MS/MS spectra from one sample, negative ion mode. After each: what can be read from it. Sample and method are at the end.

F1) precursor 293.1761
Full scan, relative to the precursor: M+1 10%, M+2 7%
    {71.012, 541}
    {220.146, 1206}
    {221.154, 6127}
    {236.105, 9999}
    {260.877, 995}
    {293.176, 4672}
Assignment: Likely formula C17H26O4 ([M-H]-, ion C17H25O4-). tR 16.2 min. Energy setting: 21.5.
Ranked candidates for C17H26O4 [M-H]-: CC(C)(C)C1=CC(O)(CCC(=O)O)C=C(C(C)(C)C)C1=O 0.37 | CCOC(=O)C1=CC(O)(C(C)(C)C)C(=O)C(C(C)(C)C)=C1 0.04 | (3,5-ditert-butyl-4-hydroxyphenyl) 3-hydroxypropanoate, CC(C)(C)c1cc(OC(=O)CCO)cc(C(C)(C)C)c1O 0.04 | none of these 0.55
Peak assignments: 220.146: C14H20O2-• | 221.154: C14H21O2- (C3H4O2 lost) | 236.105: C13H16O4-• | 293.176: C17H25O4- precursor

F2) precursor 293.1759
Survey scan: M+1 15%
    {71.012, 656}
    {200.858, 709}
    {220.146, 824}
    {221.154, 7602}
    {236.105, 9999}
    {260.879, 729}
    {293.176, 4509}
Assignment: Likely formula C17H26O4 ([M-H]-, ion C17H25O4-). tR 16.1 min. Energy setting: 21.5.
Ranked candidates for C17H26O4 [M-H]-: CC(C)(C)C1=CC(O)(CCC(=O)O)C=C(C(C)(C)C)C1=O 0.37 | CCOC(=O)C1=CC(O)(C(C)(C)C)C(=O)C(C(C)(C)C)=C1 0.04 | (3,5-ditert-butyl-4-hydroxyphenyl) 3-hydroxypropanoate, CC(C)(C)c1cc(OC(=O)CCO)cc(C(C)(C)C)c1O 0.04 | none of these 0.55
Peak assignments: 221.154: C14H21O2- (C3H4O2 lost) | 236.105: C13H16O4-• | 293.176: C17H25O4- precursor

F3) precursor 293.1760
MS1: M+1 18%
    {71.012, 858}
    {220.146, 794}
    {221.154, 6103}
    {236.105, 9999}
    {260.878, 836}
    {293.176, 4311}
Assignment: Likely formula C17H26O4 ([M-H]-, ion C17H25O4-). tR 15.7 min. Energy setting: 21.5.
Ranked candidates for C17H26O4 [M-H]-: CC(C)(C)C1=CC(O)(CCC(=O)O)C=C(C(C)(C)C)C1=O 0.37 | CCOC(=O)C1=CC(O)(C(C)(C)C)C(=O)C(C(C)(C)C)=C1 0.04 | (3,5-ditert-butyl-4-hydroxyphenyl) 3-hydroxypropanoate, CC(C)(C)c1cc(OC(=O)CCO)cc(C(C)(C)C)c1O 0.04 | none of these 0.55
Peak assignments: 221.154: C14H21O2- (C3H4O2 lost) | 236.105: C13H16O4-• | 293.176: C17H25O4- precursor

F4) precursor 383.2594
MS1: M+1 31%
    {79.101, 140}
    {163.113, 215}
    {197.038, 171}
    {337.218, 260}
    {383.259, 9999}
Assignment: Composition C25H35O3-; not identified further. tR 16.0 min. Energy setting: 21.5.
Ranked candidates for C25H36O3 [M-H]-: CCOC(c1cc(C)cc(C(C)(C)C)c1O)c1cc(C)cc(C(C)(C)C)c1O 0.12 | none of these 0.88
Peak assignments: 163.113: C11H15O- | 337.218: C23H29O2- (C2H6O lost) | 383.259: C25H35O3- precursor

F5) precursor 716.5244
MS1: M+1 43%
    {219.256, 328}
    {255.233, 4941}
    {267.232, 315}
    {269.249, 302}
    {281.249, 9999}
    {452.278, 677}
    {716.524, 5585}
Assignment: Likely formula C39H76NO8P ([M-H]-, ion C39H75NO8P-). tR 16.1 min. Energy setting: 21.5.
Peak assignments: 255.233: C16H31O2- | 281.249: C18H33O2- | 452.278: C21H43NO7P- | 716.524: C39H75NO8P- precursor

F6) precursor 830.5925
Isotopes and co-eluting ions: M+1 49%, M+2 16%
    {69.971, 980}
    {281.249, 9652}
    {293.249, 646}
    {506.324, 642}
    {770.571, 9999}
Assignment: Lipid: PC 18:1_18:1 (C44H84NO8P, [M+HCOO]-). tR 15.7 min. Energy setting: 21.5.
Peak assignments: 281.249: C18H33O2- | 293.249: C19H33O2- | 506.324: C25H49NO7P- | 770.571: C43H81NO8P- (C2H4O2 lost)

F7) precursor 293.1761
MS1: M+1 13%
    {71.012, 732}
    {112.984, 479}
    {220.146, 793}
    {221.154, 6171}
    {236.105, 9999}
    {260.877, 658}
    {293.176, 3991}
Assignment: Composition C17H25O4-; not identified further. tR 15.9 min. Energy setting: 21.5.
Peak assignments: 221.154: C14H21O2- (C3H4O2 lost) | 236.105: C13H16O4-• | 293.176: C17H25O4- precursor

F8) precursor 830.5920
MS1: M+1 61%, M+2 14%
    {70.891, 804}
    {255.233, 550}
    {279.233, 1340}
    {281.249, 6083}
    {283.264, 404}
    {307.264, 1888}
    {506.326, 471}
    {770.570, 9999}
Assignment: Lipid: PC 18:1_18:1 (C44H84NO8P, [M+HCOO]-). tR 16.1 min. Energy setting: 21.5.
Peak assignments: 255.233: C16H31O2- | 279.233: C18H31O2- | 281.249: C18H33O2- | 283.264: C18H35O2- | 307.264: C20H35O2- | 506.326: C25H49NO7P- | 770.570: C43H81NO8P- (C2H4O2 lost)

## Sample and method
Sample origin: Solanum lycopersicum
Acquired on: Thermo Q Exactive Plus Orbitrap
Study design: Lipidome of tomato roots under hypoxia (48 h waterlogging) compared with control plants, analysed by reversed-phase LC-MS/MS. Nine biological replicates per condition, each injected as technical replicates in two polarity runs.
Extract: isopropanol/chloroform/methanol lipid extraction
Treatment: control (no waterlogging)
Method: C30 reversed phase, negative mode
Material: roots
Strain: Moneymaker
Project: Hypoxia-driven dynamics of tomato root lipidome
